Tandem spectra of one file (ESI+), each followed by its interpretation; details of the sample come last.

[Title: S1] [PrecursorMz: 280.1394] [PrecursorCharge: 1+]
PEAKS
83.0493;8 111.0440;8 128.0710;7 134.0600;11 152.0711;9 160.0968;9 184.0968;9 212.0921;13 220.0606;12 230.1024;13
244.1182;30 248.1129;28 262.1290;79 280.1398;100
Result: Likely formula C11H21NO7 ([M+H]+, ion C11H22NO7+). tR 0.8 min.
Assigned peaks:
  m/z 280.1398 precursor
  m/z 262.1290 C11H20NO6+ loss of H2O
  m/z 248.1129 C10H18NO6+ loss of CH4O
  m/z 244.1182 C11H18NO5+ loss of 2 H2O
  m/z 230.1024 C10H16NO5+ loss of CH6O2
  m/z 212.0921 C10H14NO4+ loss of CH8O3
  m/z 184.0968 C9H14NO3+ loss of C2H8O4
  m/z 160.0968 C7H14NO3+
  m/z 152.0711 C8H10NO2+
  m/z 134.0600 C8H8NO+
  m/z 128.0710 C6H10NO2+
  m/z 111.0440 C6H7O2+
  m/z 83.0493 C5H7O+

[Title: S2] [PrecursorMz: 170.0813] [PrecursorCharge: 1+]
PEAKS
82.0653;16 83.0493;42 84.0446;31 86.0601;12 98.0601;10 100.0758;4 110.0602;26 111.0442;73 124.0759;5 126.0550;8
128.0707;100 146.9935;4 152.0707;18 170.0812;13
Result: The ion is C8H12NO3+. tR 0.8 min.
Assigned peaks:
  m/z 170.0812 precursor
  m/z 152.0707 C8H10NO2+ loss of H2O
  m/z 128.0707 C6H10NO2+ loss of C2H2O
  m/z 126.0550 C6H8NO2+ loss of C2H4O
  m/z 124.0759 C7H10NO+ loss of CH2O2
  m/z 111.0442 C6H7O2+ loss of C2H5NO
  m/z 110.0602 C6H8NO+ loss of C2H4O2
  m/z 100.0758 C5H10NO+ loss of C3H2O2
  m/z 98.0601 C5H8NO+ loss of C3H4O2
  m/z 86.0601 C4H8NO+ loss of C4H4O2
  m/z 84.0446 C4H6NO+ loss of C4H6O2
  m/z 83.0493 C5H7O+ loss of C3H5NO2
  m/z 82.0653 C5H8N+ loss of C3H4O3

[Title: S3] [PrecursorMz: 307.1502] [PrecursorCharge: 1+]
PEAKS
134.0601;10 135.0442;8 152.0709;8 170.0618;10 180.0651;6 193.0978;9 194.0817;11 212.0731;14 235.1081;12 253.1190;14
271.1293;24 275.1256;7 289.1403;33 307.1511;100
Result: Likely formula C12H22N2O7 ([M+H]+, ion C12H23N2O7+). tR 0.8 min.
Assigned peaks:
  m/z 307.1511 precursor
  m/z 289.1403 C12H21N2O6+ loss of H2O
  m/z 271.1293 C12H19N2O5+ loss of 2 H2O
  m/z 253.1190 C12H17N2O4+ loss of 3 H2O
  m/z 235.1081 C12H15N2O3+ loss of H8O4
  m/z 194.0817 C10H12NO3+
  m/z 193.0978 C10H13N2O2+
  m/z 180.0651 C9H10NO3+
  m/z 152.0709 C8H10NO2+
  m/z 135.0442 C8H7O2+
  m/z 134.0601 C8H8NO+

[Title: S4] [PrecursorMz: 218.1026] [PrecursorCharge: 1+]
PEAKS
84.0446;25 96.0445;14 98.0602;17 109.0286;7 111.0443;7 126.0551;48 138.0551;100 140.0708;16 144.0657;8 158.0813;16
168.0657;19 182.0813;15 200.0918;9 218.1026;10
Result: The ion is C9H16NO5+. tR 0.8 min.
Assigned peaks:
  m/z 218.1026 precursor
  m/z 200.0918 C9H14NO4+ loss of H2O
  m/z 182.0813 C9H12NO3+ loss of 2 H2O
  m/z 168.0657 C8H10NO3+ loss of CH6O2
  m/z 158.0813 C7H12NO3+ loss of C2H4O2
  m/z 144.0657 C6H10NO3+ loss of C3H6O2
  m/z 140.0708 C7H10NO2+ loss of C2H6O3
  m/z 138.0551 C7H8NO2+ loss of C2H8O3
  m/z 126.0551 C6H8NO2+ loss of C3H8O3
  m/z 111.0443 C6H7O2+
  m/z 109.0286 C6H5O2+
  m/z 98.0602 C5H8NO+
  m/z 96.0445 C5H6NO+
  m/z 84.0446 C4H6NO+

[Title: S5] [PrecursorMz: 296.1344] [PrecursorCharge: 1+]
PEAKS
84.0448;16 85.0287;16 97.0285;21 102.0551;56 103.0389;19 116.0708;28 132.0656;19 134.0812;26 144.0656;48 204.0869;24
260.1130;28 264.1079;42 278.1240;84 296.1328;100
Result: Likely formula C11H21NO8 ([M+H]+, ion C11H22NO8+). tR 0.9 min.
Assigned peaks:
  m/z 296.1328 precursor
  m/z 278.1240 C11H20NO7+ loss of H2O
  m/z 264.1079 C10H18NO7+ loss of CH4O
  m/z 260.1130 C11H18NO6+ loss of 2 H2O
  m/z 204.0869 C8H14NO5+ loss of C3H8O3
  m/z 144.0656 C6H10NO3+
  m/z 134.0812 C5H12NO3+
  m/z 132.0656 C5H10NO3+
  m/z 116.0708 C5H10NO2+
  m/z 103.0389 C4H7O3+
  m/z 102.0551 C4H8NO2+
  m/z 97.0285 C5H5O2+
  m/z 85.0287 C4H5O2+
  m/z 84.0448 C4H6NO+

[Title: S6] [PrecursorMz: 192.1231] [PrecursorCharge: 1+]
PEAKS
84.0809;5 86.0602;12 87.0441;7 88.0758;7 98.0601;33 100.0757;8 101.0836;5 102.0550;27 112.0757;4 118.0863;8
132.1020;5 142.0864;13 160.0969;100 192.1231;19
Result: The ion is C8H18NO4+. Likely class: Organooxygen compounds. tR 0.9 min.
Assigned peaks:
  m/z 192.1231 precursor
  m/z 160.0969 C7H14NO3+ loss of CH4O
  m/z 142.0864 C7H12NO2+ loss of CH6O2
  m/z 132.1020 C6H14NO2+ loss of C2H4O2
  m/z 118.0863 C5H12NO2+ loss of C3H6O2
  m/z 112.0757 C6H10NO+ loss of C2H8O3
  m/z 102.0550 C4H8NO2+ loss of C4H10O2
  m/z 100.0757 C5H10NO+ loss of C3H8O3
  m/z 98.0601 C5H8NO+ loss of C3H10O3
  m/z 88.0758 C4H10NO+
  m/z 87.0441 C4H7O2+
  m/z 86.0602 C4H8NO+
  m/z 84.0809 C5H10N+

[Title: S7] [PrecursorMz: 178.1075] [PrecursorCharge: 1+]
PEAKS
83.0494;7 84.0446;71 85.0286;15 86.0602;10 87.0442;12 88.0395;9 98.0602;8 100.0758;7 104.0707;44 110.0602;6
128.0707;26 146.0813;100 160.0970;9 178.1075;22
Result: Likely formula C7H15NO4 ([M+H]+, ion C7H16NO4+). tR 0.9 min.
Assigned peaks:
  m/z 178.1075 precursor
  m/z 160.0970 C7H14NO3+ loss of H2O
  m/z 146.0813 C6H12NO3+ loss of CH4O
  m/z 128.0707 C6H10NO2+ loss of CH6O2
  m/z 110.0602 C6H8NO+ loss of CH8O3
  m/z 104.0707 C4H10NO2+ loss of C3H6O2
  m/z 100.0758 C5H10NO+ loss of C2H6O3
  m/z 98.0602 C5H8NO+ loss of C2H8O3
  m/z 88.0395 C3H6NO2+ loss of C4H10O2
  m/z 87.0442 C4H7O2+ loss of C3H9NO2
  m/z 86.0602 C4H8NO+ loss of C3H8O3
  m/z 85.0286 C4H5O2+ loss of C3H11NO2
  m/z 84.0446 C4H6NO+ loss of C3H10O3
  m/z 83.0494 C5H7O+ loss of C2H9NO3

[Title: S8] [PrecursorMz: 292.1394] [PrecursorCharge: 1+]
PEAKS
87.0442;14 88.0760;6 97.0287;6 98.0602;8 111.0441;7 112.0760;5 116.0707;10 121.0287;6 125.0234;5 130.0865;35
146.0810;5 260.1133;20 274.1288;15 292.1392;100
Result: The ion is C12H22NO7+. tR 0.9 min.
Assigned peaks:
  m/z 292.1392 precursor
  m/z 274.1288 C12H20NO6+ loss of H2O
  m/z 260.1133 C11H18NO6+ loss of CH4O
  m/z 146.0810 C6H12NO3+
  m/z 130.0865 C6H12NO2+
  m/z 125.0234 C6H5O3+
  m/z 121.0287 C7H5O2+
  m/z 116.0707 C5H10NO2+
  m/z 112.0760 C6H10NO+
  m/z 111.0441 C6H7O2+
  m/z 98.0602 C5H8NO+
  m/z 97.0287 C5H5O2+
  m/z 88.0760 C4H10NO+
  m/z 87.0442 C4H7O2+

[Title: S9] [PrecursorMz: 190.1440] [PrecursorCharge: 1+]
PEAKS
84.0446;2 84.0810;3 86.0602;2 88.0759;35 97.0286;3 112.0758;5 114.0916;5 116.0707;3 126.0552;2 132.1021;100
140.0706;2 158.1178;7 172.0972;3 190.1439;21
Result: Likely formula C9H19NO3 ([M+H]+, ion C9H20NO3+). tR 0.9 min.
Assigned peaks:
  m/z 190.1439 precursor
  m/z 158.1178 C8H16NO2+ loss of CH4O
  m/z 132.1021 C6H14NO2+ loss of C3H6O
  m/z 114.0916 C6H12NO+ loss of C3H8O2
  m/z 112.0758 C6H10NO+ loss of C3H10O2
  m/z 88.0759 C4H10NO+
Candidates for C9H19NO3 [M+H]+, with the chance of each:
  4-[bis(2-hydroxyethyl)amino]pentan-2-one, CC(=O)CC(C)N(CCO)CCO 6%
  4-(dimethylamino)-6-methoxy-2-methyloxan-3-ol, COC1CC(N(C)C)C(O)C(C)O1 5%
  other 89%

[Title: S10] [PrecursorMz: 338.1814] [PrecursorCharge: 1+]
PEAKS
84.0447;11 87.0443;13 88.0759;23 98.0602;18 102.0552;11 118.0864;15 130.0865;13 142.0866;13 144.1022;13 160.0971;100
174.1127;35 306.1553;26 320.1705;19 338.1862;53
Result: No confident match or formula. tR 1.0 min.

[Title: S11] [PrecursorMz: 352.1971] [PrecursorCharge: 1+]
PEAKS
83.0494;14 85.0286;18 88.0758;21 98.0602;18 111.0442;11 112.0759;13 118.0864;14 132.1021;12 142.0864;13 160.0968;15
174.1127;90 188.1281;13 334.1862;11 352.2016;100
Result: No confident match or formula. tR 1.0 min.

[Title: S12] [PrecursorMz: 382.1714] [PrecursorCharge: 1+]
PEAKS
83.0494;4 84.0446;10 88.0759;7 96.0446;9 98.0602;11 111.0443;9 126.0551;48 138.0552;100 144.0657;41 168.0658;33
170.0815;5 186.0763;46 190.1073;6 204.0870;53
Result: Likely formula C15H27NO10 ([M+H]+, ion C15H28NO10+). tR 1.1 min.
Assigned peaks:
  m/z 204.0870 C8H14NO5+
  m/z 190.1073 C8H16NO4+
  m/z 186.0763 C8H12NO4+
  m/z 170.0815 C8H12NO3+
  m/z 168.0658 C8H10NO3+
  m/z 144.0657 C6H10NO3+
  m/z 138.0552 C7H8NO2+
  m/z 126.0551 C6H8NO2+
  m/z 111.0443 C6H7O2+
  m/z 98.0602 C5H8NO+
  m/z 96.0446 C5H6NO+
  m/z 88.0759 C4H10NO+
  m/z 84.0446 C4H6NO+
  m/z 83.0494 C5H7O+

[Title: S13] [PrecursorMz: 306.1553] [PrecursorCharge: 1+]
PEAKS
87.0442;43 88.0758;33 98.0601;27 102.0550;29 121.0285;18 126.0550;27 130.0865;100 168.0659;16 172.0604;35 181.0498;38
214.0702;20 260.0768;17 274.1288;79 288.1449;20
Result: The ion is C13H24NO7+. tR 1.1 min.
Assigned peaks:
  m/z 288.1449 C13H22NO6+ loss of H2O
  m/z 274.1288 C12H20NO6+ loss of CH4O
  m/z 172.0604 C7H10NO4+
  m/z 168.0659 C8H10NO3+
  m/z 130.0865 C6H12NO2+
  m/z 126.0550 C6H8NO2+
  m/z 121.0285 C7H5O2+
  m/z 102.0550 C4H8NO2+
  m/z 98.0601 C5H8NO+
  m/z 88.0758 C4H10NO+
  m/z 87.0442 C4H7O2+

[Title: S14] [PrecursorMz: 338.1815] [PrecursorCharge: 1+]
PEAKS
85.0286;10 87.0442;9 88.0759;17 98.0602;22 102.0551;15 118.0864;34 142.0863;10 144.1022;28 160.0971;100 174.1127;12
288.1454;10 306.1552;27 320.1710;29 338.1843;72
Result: Unknown. tR 1.2 min.

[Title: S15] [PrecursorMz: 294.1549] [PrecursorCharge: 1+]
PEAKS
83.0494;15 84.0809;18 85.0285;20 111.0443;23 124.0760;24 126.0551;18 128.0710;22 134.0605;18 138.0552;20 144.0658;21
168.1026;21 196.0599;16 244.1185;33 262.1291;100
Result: The ion is C12H24NO7+. tR 1.2 min.
Assigned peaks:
  m/z 262.1291 C11H20NO6+ loss of CH4O
  m/z 244.1185 C11H18NO5+ loss of CH6O2
  m/z 196.0599 C9H10NO4+ loss of C3H14O3
  m/z 168.1026 C9H14NO2+
  m/z 144.0658 C6H10NO3+
  m/z 138.0552 C7H8NO2+
  m/z 134.0605 C8H8NO+
  m/z 128.0710 C6H10NO2+
  m/z 126.0551 C6H8NO2+
  m/z 124.0760 C7H10NO+
  m/z 111.0443 C6H7O2+
  m/z 85.0285 C4H5O2+
  m/z 84.0809 C5H10N+
  m/z 83.0494 C5H7O+

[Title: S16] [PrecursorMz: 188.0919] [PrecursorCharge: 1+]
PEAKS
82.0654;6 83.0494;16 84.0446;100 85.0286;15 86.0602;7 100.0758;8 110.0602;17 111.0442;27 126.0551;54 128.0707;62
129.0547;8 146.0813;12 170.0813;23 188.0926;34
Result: The ion is C8H14NO4+. Possibly formed in the source. tR 1.3 min.
Assigned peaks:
  m/z 188.0926 precursor
  m/z 170.0813 C8H12NO3+ loss of H2O
  m/z 146.0813 C6H12NO3+ loss of C2H2O
  m/z 129.0547 C6H9O3+ loss of C2H5NO
  m/z 128.0707 C6H10NO2+ loss of C2H4O2
  m/z 126.0551 C6H8NO2+ loss of C2H6O2
  m/z 111.0442 C6H7O2+ loss of C2H7NO2
  m/z 110.0602 C6H8NO+ loss of C2H6O3
  m/z 100.0758 C5H10NO+ loss of C3H4O3
  m/z 86.0602 C4H8NO+
  m/z 85.0286 C4H5O2+
  m/z 84.0446 C4H6NO+
  m/z 83.0494 C5H7O+
  m/z 82.0654 C5H8N+

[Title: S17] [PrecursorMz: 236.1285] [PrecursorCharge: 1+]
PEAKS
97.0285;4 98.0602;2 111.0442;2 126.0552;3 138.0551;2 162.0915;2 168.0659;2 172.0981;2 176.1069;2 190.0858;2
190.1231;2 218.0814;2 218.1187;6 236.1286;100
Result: The ion is C13H18NO3+. tR 1.3 min.
Assigned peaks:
  m/z 236.1286 precursor
  m/z 218.1187 C13H16NO2+ loss of H2O
  m/z 190.1231 C12H16NO+ loss of CH2O2
  m/z 190.0858 C11H12NO2+ loss of C2H6O
  m/z 176.1069 C11H14NO+ loss of C2H4O2
  m/z 172.0981 C8H14NO3+ loss of C5H4
  m/z 168.0659 C8H10NO3+ loss of C5H8
  m/z 162.0915 C10H12NO+ loss of C3H6O2
  m/z 138.0551 C7H8NO2+ loss of C6H10O
  m/z 126.0552 C6H8NO2+
  m/z 111.0442 C6H7O2+
  m/z 98.0602 C5H8NO+
  m/z 97.0285 C5H5O2+

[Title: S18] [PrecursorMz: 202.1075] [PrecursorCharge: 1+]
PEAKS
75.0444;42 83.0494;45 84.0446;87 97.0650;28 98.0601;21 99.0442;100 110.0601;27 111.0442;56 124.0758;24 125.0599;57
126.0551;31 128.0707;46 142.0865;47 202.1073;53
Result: The ion is C9H16NO4+. Possibly formed in the source. tR 1.4 min.
Assigned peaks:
  m/z 202.1073 precursor
  m/z 142.0865 C7H12NO2+ loss of C2H4O2
  m/z 128.0707 C6H10NO2+ loss of C3H6O2
  m/z 126.0551 C6H8NO2+ loss of C3H8O2
  m/z 125.0599 C7H9O2+ loss of C2H7NO2
  m/z 124.0758 C7H10NO+ loss of C2H6O3
  m/z 111.0442 C6H7O2+ loss of C3H9NO2
  m/z 110.0601 C6H8NO+ loss of C3H8O3
  m/z 99.0442 C5H7O2+
  m/z 98.0601 C5H8NO+
  m/z 97.0650 C6H9O+
  m/z 84.0446 C4H6NO+
  m/z 83.0494 C5H7O+
  m/z 75.0444 C3H7O2+

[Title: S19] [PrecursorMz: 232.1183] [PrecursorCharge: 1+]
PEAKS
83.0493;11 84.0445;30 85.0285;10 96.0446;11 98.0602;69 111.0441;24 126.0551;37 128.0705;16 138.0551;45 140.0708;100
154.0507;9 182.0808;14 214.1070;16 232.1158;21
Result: The ion is C10H18NO5+. tR 1.4 min.
Assigned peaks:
  m/z 232.1158 precursor
  m/z 214.1070 C10H16NO4+ loss of H2O
  m/z 182.0808 C9H12NO3+ loss of CH6O2
  m/z 154.0507 C7H8NO3+ loss of C3H10O2
  m/z 140.0708 C7H10NO2+ loss of C3H8O3
  m/z 138.0551 C7H8NO2+ loss of C3H10O3
  m/z 128.0705 C6H10NO2+
  m/z 126.0551 C6H8NO2+
  m/z 111.0441 C6H7O2+
  m/z 98.0602 C5H8NO+
  m/z 96.0446 C5H6NO+
  m/z 85.0285 C4H5O2+
  m/z 84.0445 C4H6NO+
  m/z 83.0493 C5H7O+

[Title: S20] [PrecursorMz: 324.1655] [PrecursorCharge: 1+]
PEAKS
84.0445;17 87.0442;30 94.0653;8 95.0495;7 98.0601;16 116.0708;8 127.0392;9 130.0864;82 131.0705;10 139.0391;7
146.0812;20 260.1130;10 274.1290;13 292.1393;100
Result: The ion is C13H26NO8+. Likely class: Organooxygen compounds. tR 1.4 min.
Assigned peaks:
  m/z 292.1393 C12H22NO7+ loss of CH4O
  m/z 274.1290 C12H20NO6+ loss of CH6O2
  m/z 260.1130 C11H18NO6+ loss of C2H8O2
  m/z 146.0812 C6H12NO3+
  m/z 139.0391 C7H7O3+
  m/z 131.0705 C6H11O3+
  m/z 130.0864 C6H12NO2+
  m/z 127.0392 C6H7O3+
  m/z 116.0708 C5H10NO2+
  m/z 98.0601 C5H8NO+
  m/z 95.0495 C6H7O+
  m/z 94.0653 C6H8N+
  m/z 87.0442 C4H7O2+
  m/z 84.0445 C4H6NO+

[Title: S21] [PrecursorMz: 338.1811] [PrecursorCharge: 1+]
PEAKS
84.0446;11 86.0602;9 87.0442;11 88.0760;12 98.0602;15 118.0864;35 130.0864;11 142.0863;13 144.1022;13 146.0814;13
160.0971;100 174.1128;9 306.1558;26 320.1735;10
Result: The ion is C14H28NO8+. Likely class: Organooxygen compounds. tR 1.4 min.
Assigned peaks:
  m/z 306.1558 C13H24NO7+ loss of CH4O
  m/z 174.1128 C8H16NO3+
  m/z 160.0971 C7H14NO3+
  m/z 146.0814 C6H12NO3+
  m/z 144.1022 C7H14NO2+
  m/z 142.0863 C7H12NO2+
  m/z 130.0864 C6H12NO2+
  m/z 118.0864 C5H12NO2+
  m/z 98.0602 C5H8NO+
  m/z 88.0760 C4H10NO+
  m/z 87.0442 C4H7O2+
  m/z 86.0602 C4H8NO+
  m/z 84.0446 C4H6NO+

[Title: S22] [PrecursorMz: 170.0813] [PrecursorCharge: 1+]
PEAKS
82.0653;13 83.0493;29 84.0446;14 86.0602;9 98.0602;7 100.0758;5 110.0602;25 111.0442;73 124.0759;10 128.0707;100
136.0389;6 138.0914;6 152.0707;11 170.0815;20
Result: The ion is C8H12NO3+. Possibly formed in the source. tR 1.4 min.
Assigned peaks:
  m/z 170.0815 precursor
  m/z 152.0707 C8H10NO2+ loss of H2O
  m/z 136.0389 C7H6NO2+ loss of CH6O
  m/z 128.0707 C6H10NO2+ loss of C2H2O
  m/z 124.0759 C7H10NO+ loss of CH2O2
  m/z 111.0442 C6H7O2+ loss of C2H5NO
  m/z 110.0602 C6H8NO+ loss of C2H4O2
  m/z 100.0758 C5H10NO+ loss of C3H2O2
  m/z 98.0602 C5H8NO+ loss of C3H4O2
  m/z 86.0602 C4H8NO+ loss of C4H4O2
  m/z 84.0446 C4H6NO+ loss of C4H6O2
  m/z 83.0493 C5H7O+ loss of C3H5NO2
  m/z 82.0653 C5H8N+ loss of C3H4O3

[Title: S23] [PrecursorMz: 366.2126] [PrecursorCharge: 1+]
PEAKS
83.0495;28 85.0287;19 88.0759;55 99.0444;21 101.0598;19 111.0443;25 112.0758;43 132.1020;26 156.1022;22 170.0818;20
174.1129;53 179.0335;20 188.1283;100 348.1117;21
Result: The ion is C16H32NO8+. tR 1.4 min.
Assigned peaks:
  m/z 188.1283 C9H18NO3+
  m/z 179.0335 C9H7O4+
  m/z 174.1129 C8H16NO3+
  m/z 170.0818 C8H12NO3+
  m/z 156.1022 C8H14NO2+
  m/z 132.1020 C6H14NO2+
  m/z 112.0758 C6H10NO+
  m/z 111.0443 C6H7O2+
  m/z 101.0598 C5H9O2+
  m/z 99.0444 C5H7O2+
  m/z 88.0759 C4H10NO+
  m/z 85.0287 C4H5O2+
  m/z 83.0495 C5H7O+

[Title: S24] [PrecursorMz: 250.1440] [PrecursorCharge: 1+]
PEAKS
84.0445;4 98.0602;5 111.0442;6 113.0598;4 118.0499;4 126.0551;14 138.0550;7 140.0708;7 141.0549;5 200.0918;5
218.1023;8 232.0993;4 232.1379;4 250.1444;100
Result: The ion is C14H20NO3+. tR 1.4 min.
Assigned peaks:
  m/z 250.1444 precursor
  m/z 141.0549 C7H9O3+
  m/z 140.0708 C7H10NO2+
  m/z 138.0550 C7H8NO2+
  m/z 126.0551 C6H8NO2+
  m/z 118.0499 C4H8NO3+
  m/z 113.0598 C6H9O2+
  m/z 111.0442 C6H7O2+
  m/z 98.0602 C5H8NO+
  m/z 84.0445 C4H6NO+

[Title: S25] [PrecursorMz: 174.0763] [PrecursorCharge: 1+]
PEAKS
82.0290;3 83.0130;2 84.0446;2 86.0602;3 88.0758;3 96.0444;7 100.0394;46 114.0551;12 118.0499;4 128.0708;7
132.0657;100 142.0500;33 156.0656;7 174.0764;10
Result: Likely formula C7H11NO4 ([M+H]+, ion C7H12NO4+). tR 1.5 min.
Assigned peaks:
  m/z 174.0764 precursor
  m/z 156.0656 C7H10NO3+ loss of H2O
  m/z 142.0500 C6H8NO3+ loss of CH4O
  m/z 132.0657 C5H10NO3+ loss of C2H2O
  m/z 128.0708 C6H10NO2+ loss of CH2O2
  m/z 114.0551 C5H8NO2+ loss of C2H4O2
  m/z 100.0394 C4H6NO2+ loss of C3H6O2
  m/z 96.0444 C5H6NO+ loss of C2H6O3

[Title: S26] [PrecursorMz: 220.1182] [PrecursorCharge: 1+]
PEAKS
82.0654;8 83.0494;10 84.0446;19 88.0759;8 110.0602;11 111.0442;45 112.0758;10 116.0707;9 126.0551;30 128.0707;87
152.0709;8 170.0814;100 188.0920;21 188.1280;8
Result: The ion is C9H18NO5+. Likely class: Organooxygen compounds. tR 1.5 min.
Assigned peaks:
  m/z 188.0920 C8H14NO4+ loss of CH4O
  m/z 170.0814 C8H12NO3+ loss of CH6O2
  m/z 152.0709 C8H10NO2+ loss of CH8O3
  m/z 128.0707 C6H10NO2+ loss of C3H8O3
  m/z 126.0551 C6H8NO2+ loss of C3H10O3
  m/z 116.0707 C5H10NO2+
  m/z 112.0758 C6H10NO+
  m/z 111.0442 C6H7O2+
  m/z 110.0602 C6H8NO+
  m/z 88.0759 C4H10NO+
  m/z 84.0446 C4H6NO+
  m/z 83.0494 C5H7O+
  m/z 82.0654 C5H8N+

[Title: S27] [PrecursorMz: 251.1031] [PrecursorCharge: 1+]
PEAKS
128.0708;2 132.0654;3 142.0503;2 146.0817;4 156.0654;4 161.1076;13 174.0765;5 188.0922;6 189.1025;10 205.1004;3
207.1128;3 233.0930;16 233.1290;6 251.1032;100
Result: The ion is C12H15N2O4+. tR 1.5 min.
Assigned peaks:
  m/z 251.1032 precursor
  m/z 233.0930 C12H13N2O3+ loss of H2O
  m/z 207.1128 C11H15N2O2+ loss of CO2
  m/z 189.1025 C11H13N2O+ loss of CH2O3
  m/z 174.0765 C7H12NO4+ loss of C5H3N
  m/z 161.1076 C10H13N2+ loss of C2H2O4
  m/z 156.0654 C7H10NO3+ loss of C5H5NO
  m/z 146.0817 C6H12NO3+
  m/z 142.0503 C6H8NO3+
  m/z 132.0654 C5H10NO3+
  m/z 128.0708 C6H10NO2+

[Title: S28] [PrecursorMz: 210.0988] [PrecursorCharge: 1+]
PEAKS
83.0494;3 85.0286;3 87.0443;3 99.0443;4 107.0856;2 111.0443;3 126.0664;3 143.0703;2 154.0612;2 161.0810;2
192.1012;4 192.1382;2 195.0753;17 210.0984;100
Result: Likely formula C8H11N5O2 ([M+H]+, ion C8H12N5O2+). tR 1.7 min.
Assigned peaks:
  m/z 210.0984 precursor
  m/z 195.0753 C7H9N5O2+•
  m/z 154.0612 C6H8N3O2+ loss of C2H4N2
  m/z 126.0664 C5H8N3O+ loss of C3H4N2O
  m/z 99.0443 C5H7O2+
  m/z 87.0443 C4H7O2+
  m/z 85.0286 C4H5O2+
  m/z 83.0494 C5H7O+

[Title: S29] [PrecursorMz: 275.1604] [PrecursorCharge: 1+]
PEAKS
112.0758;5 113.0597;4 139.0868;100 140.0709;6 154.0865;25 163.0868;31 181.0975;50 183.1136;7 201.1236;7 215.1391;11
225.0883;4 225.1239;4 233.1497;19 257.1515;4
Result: The ion is C12H23N2O5+. tR 1.9 min.
Assigned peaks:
  m/z 233.1497 C10H21N2O4+ loss of C2H2O
  m/z 225.1239 C11H17N2O3+ loss of CH6O2
  m/z 215.1391 C10H19N2O3+ loss of C2H4O2
  m/z 201.1236 C9H17N2O3+ loss of C3H6O2
  m/z 183.1136 C9H15N2O2+ loss of C3H8O3
  m/z 181.0975 C9H13N2O2+ loss of C3H10O3
  m/z 163.0868 C9H11N2O+
  m/z 154.0865 C8H12NO2+
  m/z 140.0709 C7H10NO2+
  m/z 139.0868 C7H11N2O+
  m/z 112.0758 C6H10NO+

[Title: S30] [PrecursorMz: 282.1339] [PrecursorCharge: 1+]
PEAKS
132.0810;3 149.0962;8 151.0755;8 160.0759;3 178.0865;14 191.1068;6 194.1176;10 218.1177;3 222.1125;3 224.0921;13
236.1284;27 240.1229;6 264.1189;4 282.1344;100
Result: Likely formula C14H19NO5 ([M+H]+, ion C14H20NO5+). tR 1.9 min.
Assigned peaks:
  m/z 282.1344 precursor
  m/z 240.1229 C12H18NO4+ loss of C2H2O
  m/z 236.1284 C13H18NO3+ loss of CH2O2
  m/z 224.0921 C11H14NO4+ loss of C3H6O
  m/z 222.1125 C12H16NO3+ loss of C2H4O2
  m/z 218.1177 C13H16NO2+ loss of CH2O2 + H2O
  m/z 194.1176 C11H16NO2+ loss of C3H4O3
  m/z 191.1068 C12H15O2+ loss of C2H5NO3
  m/z 178.0865 C10H12NO2+
  m/z 160.0759 C10H10NO+
  m/z 151.0755 C9H11O2+
  m/z 149.0962 C10H13O+
  m/z 132.0810 C9H10N+
Candidates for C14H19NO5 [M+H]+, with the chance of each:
  CC(=O)C=CC=C(C)C1CNC(C(=O)O)C1CC(=O)O (in silico) 22%
  other 78%

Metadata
Source given for the study: environmental samples
Acquired on: Q Exactive
This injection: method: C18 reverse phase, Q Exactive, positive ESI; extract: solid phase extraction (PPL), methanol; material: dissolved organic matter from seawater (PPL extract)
Project: Lab ETNP 2017 and 2018
MassIVE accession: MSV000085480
